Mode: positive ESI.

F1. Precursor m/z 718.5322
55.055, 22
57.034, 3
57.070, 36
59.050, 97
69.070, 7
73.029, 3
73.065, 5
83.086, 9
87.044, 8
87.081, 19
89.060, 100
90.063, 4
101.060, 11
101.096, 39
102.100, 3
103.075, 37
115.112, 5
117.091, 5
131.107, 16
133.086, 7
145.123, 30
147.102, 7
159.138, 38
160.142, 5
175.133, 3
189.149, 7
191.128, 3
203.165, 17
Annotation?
C35H76NO13+; most likely C35H72O13 as [M+NH4]+. No structure assigned. Class: Organooxygen compounds. Confidence 0.96. RT 4.9 min.
Fragment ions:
55.055 C4H7+
57.070 C4H9+
59.050 C3H7O+
69.070 C5H9+
73.065 C4H9O+
83.086 C6H11+
87.044 C4H7O2+
87.081 C5H11O+
89.060 C4H9O2+
101.060 C5H9O2+
101.096 C6H13O+
103.075 C5H11O2+
115.112 C7H15O+
117.091 C6H13O2+
131.107 C7H15O2+
133.086 C6H13O3+
145.123 C8H17O2+
147.102 C7H15O3+
159.138 C9H19O2+
189.149 C10H21O3+
203.165 C11H23O3+

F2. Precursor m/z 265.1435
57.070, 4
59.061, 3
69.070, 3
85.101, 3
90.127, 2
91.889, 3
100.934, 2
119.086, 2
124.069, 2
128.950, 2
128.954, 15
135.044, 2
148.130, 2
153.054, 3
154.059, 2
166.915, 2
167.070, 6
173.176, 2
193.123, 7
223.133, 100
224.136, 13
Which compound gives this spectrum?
Ion formula C15H21O4+; adduct and structure open. Confidence 0.98. RT 5.2 min.
Fragment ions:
167.070 C9H11O3+
193.123 C12H17O2+
223.133 C13H19O3+

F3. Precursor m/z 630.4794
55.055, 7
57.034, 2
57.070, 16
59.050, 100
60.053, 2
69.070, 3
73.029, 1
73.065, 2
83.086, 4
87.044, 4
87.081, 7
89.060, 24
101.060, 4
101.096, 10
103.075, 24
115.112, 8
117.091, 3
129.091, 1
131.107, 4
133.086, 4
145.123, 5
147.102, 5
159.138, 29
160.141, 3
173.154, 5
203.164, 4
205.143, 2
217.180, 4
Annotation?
C31H68NO11+; most likely C31H64O11 as [M+NH4]+. No structure assigned. Class: Organooxygen compounds. Confidence 0.96. RT 5.1 min.
Fragment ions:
55.055 C4H7+
57.070 C4H9+
59.050 C3H7O+
83.086 C6H11+
87.081 C5H11O+
89.060 C4H9O2+
101.060 C5H9O2+
101.096 C6H13O+
103.075 C5H11O2+
115.112 C7H15O+
133.086 C6H13O3+
145.123 C8H17O2+
147.102 C7H15O3+
159.138 C9H19O2+
173.154 C10H21O2+

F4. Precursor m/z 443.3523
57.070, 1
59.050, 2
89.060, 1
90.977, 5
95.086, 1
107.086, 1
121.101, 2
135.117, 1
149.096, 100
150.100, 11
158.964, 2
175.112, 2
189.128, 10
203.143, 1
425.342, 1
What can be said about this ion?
Tentative composition C29H47O3+. Class: Prenol lipids. Confidence 0.77. RT 5.2 min.
Fragment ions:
149.096 C10H13O+
189.128 C13H17O+

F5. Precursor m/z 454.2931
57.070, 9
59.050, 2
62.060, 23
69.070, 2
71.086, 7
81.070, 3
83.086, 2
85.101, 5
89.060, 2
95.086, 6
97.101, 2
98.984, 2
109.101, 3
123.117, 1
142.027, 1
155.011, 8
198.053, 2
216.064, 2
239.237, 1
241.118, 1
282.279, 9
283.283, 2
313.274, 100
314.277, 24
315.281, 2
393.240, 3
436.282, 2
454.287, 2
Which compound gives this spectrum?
[M+H]+ of LPE 16:0, C21H44NO7P (rule-based lipid annotation). The spectrum gives chain length, not branching or attachment site. RT 5.2 min.
Fragment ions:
57.070 C4H9+
62.060 C2H8NO+
71.086 C5H11+
85.101 C6H13+
95.086 C7H11+
155.011 C3H8O5P+
282.279 C18H36NO+
313.274 C19H37O3+

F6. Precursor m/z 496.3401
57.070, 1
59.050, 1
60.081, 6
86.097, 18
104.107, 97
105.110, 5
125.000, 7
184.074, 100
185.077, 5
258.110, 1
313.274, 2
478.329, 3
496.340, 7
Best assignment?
Lipid: LPC 16:0 (C24H50NO7P, [M+H]+). RT 5.2 min.
Fragment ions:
60.081 C3H10N+
86.097 C5H12N+
104.107 C5H14NO+
125.000 C2H6O4P+
184.074 C5H15NO4P+
496.340 C24H51NO7P+ precursor

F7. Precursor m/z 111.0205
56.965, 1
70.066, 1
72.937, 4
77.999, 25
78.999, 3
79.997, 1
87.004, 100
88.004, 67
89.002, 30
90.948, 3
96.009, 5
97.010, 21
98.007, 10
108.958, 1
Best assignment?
Unassigned. RT 5.3 min.

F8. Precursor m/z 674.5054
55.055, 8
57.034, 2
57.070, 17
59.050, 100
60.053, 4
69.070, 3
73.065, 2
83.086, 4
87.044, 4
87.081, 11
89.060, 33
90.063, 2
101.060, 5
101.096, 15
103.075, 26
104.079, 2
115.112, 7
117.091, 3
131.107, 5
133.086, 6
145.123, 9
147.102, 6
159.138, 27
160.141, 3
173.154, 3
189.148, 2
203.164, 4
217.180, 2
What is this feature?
C33H72NO12+; most likely C33H68O12 as [M+NH4]+. No structure assigned. Class: Organooxygen compounds. Confidence 0.92. RT 5.0 min.
Fragment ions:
55.055 C4H7+
57.070 C4H9+
59.050 C3H7O+
83.086 C6H11+
87.081 C5H11O+
89.060 C4H9O2+
101.060 C5H9O2+
101.096 C6H13O+
103.075 C5H11O2+
115.112 C7H15O+
131.107 C7H15O2+
133.086 C6H13O3+
145.123 C8H17O2+
147.102 C7H15O3+
159.138 C9H19O2+
203.164 C11H23O3+

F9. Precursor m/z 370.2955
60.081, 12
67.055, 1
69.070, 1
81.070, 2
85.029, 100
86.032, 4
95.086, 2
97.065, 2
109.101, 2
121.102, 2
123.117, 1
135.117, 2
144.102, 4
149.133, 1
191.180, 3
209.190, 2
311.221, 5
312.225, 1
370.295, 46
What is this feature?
CAR 14:1, C21H39NO4, [M+H]+; acylcarnitine by its class-specific fragments. RT 4.9 min.
Fragment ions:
60.081 C3H10N+
85.029 C4H5O2+
311.221 C18H31O4+
370.295 C21H40NO4+ precursor

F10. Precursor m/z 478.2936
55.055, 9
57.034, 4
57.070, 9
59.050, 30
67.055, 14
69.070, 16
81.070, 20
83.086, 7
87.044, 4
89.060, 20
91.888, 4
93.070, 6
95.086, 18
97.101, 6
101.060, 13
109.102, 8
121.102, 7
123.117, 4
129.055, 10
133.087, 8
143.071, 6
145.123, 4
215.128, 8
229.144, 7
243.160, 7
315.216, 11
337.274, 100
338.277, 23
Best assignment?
Level 3: LPE 18:2 | C23H44NO7P | [M+H]+. RT 5.0 min.
Fragment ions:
55.055 C4H7+
57.034 C3H5O+
57.070 C4H9+
59.050 C3H7O+
67.055 C5H7+
69.070 C5H9+
81.070 C6H9+
83.086 C6H11+
89.060 C4H9O2+
93.070 C7H9+
95.086 C7H11+
97.101 C7H13+
101.060 C5H9O2+
109.102 C8H13+
121.102 C9H13+
129.055 C6H9O3+
133.087 C6H13O3+
143.071 C7H11O3+
215.128 C11H19O4+
229.144 C12H21O4+
243.160 C13H23O4+
337.274 C21H37O3+

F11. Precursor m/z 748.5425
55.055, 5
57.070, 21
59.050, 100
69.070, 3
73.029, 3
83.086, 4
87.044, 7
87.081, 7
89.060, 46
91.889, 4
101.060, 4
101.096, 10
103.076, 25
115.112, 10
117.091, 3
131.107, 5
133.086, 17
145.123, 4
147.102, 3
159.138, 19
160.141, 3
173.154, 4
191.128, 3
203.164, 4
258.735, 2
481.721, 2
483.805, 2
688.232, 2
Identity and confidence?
C36H78NO14+; most likely C36H74O14 as [M+NH4]+. No structure assigned. Class: Organooxygen compounds. Confidence 0.92. RT 4.7 min.
Fragment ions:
55.055 C4H7+
57.070 C4H9+
59.050 C3H7O+
83.086 C6H11+
87.044 C4H7O2+
87.081 C5H11O+
89.060 C4H9O2+
101.096 C6H13O+
103.076 C5H11O2+
115.112 C7H15O+
131.107 C7H15O2+
133.086 C6H13O3+
145.123 C8H17O2+
159.138 C9H19O2+

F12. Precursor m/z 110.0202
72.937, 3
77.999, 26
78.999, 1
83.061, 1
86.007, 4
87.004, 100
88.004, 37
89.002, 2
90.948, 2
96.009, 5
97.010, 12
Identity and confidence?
No confident match or formula. RT 5.1 min.

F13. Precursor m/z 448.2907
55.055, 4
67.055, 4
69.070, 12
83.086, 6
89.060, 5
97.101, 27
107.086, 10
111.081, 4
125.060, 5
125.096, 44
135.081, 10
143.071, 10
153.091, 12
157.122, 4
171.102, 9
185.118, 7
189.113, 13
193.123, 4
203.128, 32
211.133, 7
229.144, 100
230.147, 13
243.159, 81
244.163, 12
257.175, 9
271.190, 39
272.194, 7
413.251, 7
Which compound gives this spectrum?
C22H42NO8+; most likely C22H38O8 as [M+NH4]+. No structure assigned. Confidence 0.97. RT 5.1 min.
Fragment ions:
55.055 C4H7+
67.055 C5H7+
69.070 C5H9+
83.086 C6H11+
89.060 C4H9O2+
97.101 C7H13+
107.086 C8H11+
125.060 C7H9O2+
125.096 C8H13O+
135.081 C9H11O+
143.071 C7H11O3+
153.091 C9H13O2+
171.102 C9H15O3+
185.118 C10H17O3+
189.113 C9H17O4+
193.123 C12H17O2+
203.128 C10H19O4+
211.133 C12H19O3+
229.144 C12H21O4+
243.159 C13H23O4+
257.175 C14H25O4+
271.190 C15H27O4+

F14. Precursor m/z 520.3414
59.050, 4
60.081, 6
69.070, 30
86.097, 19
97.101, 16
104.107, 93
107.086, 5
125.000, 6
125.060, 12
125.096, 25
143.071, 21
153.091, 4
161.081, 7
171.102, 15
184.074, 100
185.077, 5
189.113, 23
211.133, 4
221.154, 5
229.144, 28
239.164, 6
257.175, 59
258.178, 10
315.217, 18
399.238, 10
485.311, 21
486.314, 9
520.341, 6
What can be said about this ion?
Lipid: LPC 18:2 (C26H50NO7P, [M+H]+). The chain is known only by its carbons and double bonds. RT 5.1 min.
Fragment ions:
59.050 C3H7O+
60.081 C3H10N+
69.070 C5H9+
86.097 C5H12N+
97.101 C7H13+
104.107 C5H14NO+
107.086 C8H11+
125.000 C2H6O4P+
125.060 C7H9O2+
125.096 C8H13O+
143.071 C7H11O3+
153.091 C9H13O2+
161.081 C7H13O4+
171.102 C9H15O3+
184.074 C5H15NO4P+
189.113 C9H17O4+
211.133 C12H19O3+
221.154 C14H21O2+
229.144 C12H21O4+
239.164 C14H23O3+
257.175 C14H25O4+
520.341 C26H51NO7P+ precursor

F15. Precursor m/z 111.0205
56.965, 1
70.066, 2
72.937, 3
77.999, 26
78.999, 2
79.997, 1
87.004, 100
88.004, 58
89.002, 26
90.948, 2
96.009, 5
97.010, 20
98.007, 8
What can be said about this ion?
Unassigned. RT 5.0 min.

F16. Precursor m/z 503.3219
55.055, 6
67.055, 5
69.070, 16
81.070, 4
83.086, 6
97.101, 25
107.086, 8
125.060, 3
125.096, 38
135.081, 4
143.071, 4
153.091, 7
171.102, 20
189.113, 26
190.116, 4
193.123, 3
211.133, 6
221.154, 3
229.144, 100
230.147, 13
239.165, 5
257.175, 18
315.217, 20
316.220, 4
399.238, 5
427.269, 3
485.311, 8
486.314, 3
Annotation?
C26H47O9+; most likely C26H46O9 as [M+H]+. No structure assigned. Confidence 0.79. RT 5.1 min.
Fragment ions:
55.055 C4H7+
67.055 C5H7+
69.070 C5H9+
81.070 C6H9+
83.086 C6H11+
97.101 C7H13+
107.086 C8H11+
125.096 C8H13O+
143.071 C7H11O3+
153.091 C9H13O2+
171.102 C9H15O3+
189.113 C9H17O4+
211.133 C12H19O3+
229.144 C12H21O4+
239.165 C14H23O3+
257.175 C14H25O4+
315.217 C17H31O5+
399.238 C21H35O7+
485.311 C26H45O8+

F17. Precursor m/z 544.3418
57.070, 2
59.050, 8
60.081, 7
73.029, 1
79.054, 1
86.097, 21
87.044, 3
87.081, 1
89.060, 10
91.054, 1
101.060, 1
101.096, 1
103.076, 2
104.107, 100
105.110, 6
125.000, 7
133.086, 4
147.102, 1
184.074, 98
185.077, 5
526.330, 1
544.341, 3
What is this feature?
LPC 20:4, C28H50NO7P, [M+H]+; lysophosphatidylcholine by its class-specific fragments. RT 5.1 min.
Fragment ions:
59.050 C3H7O+
60.081 C3H10N+
86.097 C5H12N+
104.107 C5H14NO+
125.000 C2H6O4P+
184.074 C5H15NO4P+
544.341 C28H51NO7P+ precursor

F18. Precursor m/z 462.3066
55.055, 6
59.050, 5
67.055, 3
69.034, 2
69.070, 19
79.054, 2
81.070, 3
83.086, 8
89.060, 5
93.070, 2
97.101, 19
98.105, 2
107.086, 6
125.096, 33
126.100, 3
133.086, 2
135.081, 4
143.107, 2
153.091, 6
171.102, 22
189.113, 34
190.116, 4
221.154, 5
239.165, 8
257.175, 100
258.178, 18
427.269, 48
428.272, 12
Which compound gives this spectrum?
C23H44NO8+; most likely C23H40O8 as [M+NH4]+. No structure assigned. Confidence 0.98. RT 4.9 min.
Fragment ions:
55.055 C4H7+
59.050 C3H7O+
69.070 C5H9+
83.086 C6H11+
89.060 C4H9O2+
97.101 C7H13+
107.086 C8H11+
125.096 C8H13O+
135.081 C9H11O+
153.091 C9H13O2+
171.102 C9H15O3+
189.113 C9H17O4+
221.154 C14H21O2+
239.165 C14H23O3+
257.175 C14H25O4+
427.269 C23H39O7+
Ranked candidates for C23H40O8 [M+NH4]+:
0.13 CC(C)(COC(=O)CCCCCCCC(=O)O)COC(=O)CCCCCCCC(=O)O (in silico)
0.03 O=C(O)CCCCCCCC(=O)OCCCCCOC(=O)CCCCCCCC(=O)O (in silico)
0.84 not listed

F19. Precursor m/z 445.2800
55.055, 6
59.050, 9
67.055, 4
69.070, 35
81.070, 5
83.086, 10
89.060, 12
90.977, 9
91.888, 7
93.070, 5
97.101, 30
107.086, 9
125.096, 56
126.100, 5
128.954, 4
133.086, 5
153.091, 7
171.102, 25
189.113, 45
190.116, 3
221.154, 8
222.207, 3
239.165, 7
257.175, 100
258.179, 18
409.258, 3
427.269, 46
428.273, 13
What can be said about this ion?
C23H41O8+; most likely C23H40O8 as [M+H]+. No structure assigned. Confidence 0.96. RT 4.9 min.
Fragment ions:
55.055 C4H7+
59.050 C3H7O+
69.070 C5H9+
81.070 C6H9+
83.086 C6H11+
89.060 C4H9O2+
93.070 C7H9+
97.101 C7H13+
107.086 C8H11+
125.096 C8H13O+
133.086 C6H13O3+
153.091 C9H13O2+
171.102 C9H15O3+
189.113 C9H17O4+
221.154 C14H21O2+
239.165 C14H23O3+
257.175 C14H25O4+
427.269 C23H39O7+
Ranked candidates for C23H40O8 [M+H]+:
0.17 CC(C)(COC(=O)CCCCCCCC(=O)O)COC(=O)CCCCCCCC(=O)O (in silico)
0.03 O=C(O)CCCCCCCC(=O)OCCCCCOC(=O)CCCCCCCC(=O)O (in silico)
0.80 not listed

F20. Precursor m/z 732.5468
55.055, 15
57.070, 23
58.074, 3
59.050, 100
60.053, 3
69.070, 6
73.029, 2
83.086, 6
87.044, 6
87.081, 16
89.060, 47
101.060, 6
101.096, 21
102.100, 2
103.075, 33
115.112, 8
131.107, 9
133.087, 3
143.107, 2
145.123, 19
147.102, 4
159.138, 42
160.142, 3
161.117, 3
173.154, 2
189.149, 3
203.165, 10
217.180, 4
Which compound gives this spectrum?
C36H78NO13+; most likely C36H74O13 as [M+NH4]+. No structure assigned. Confidence 0.93. RT 5.2 min.
Fragment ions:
55.055 C4H7+
57.070 C4H9+
59.050 C3H7O+
69.070 C5H9+
83.086 C6H11+
87.044 C4H7O2+
87.081 C5H11O+
89.060 C4H9O2+
101.060 C5H9O2+
101.096 C6H13O+
103.075 C5H11O2+
115.112 C7H15O+
131.107 C7H15O2+
145.123 C8H17O2+
147.102 C7H15O3+
159.138 C9H19O2+
203.165 C11H23O3+

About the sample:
Species: Homo sapiens
Mass spectrometer: Q Exactive
Study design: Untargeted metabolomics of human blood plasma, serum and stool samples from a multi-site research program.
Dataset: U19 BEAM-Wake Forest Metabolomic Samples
Tags: Serum, Plasma, Fecal
MassIVE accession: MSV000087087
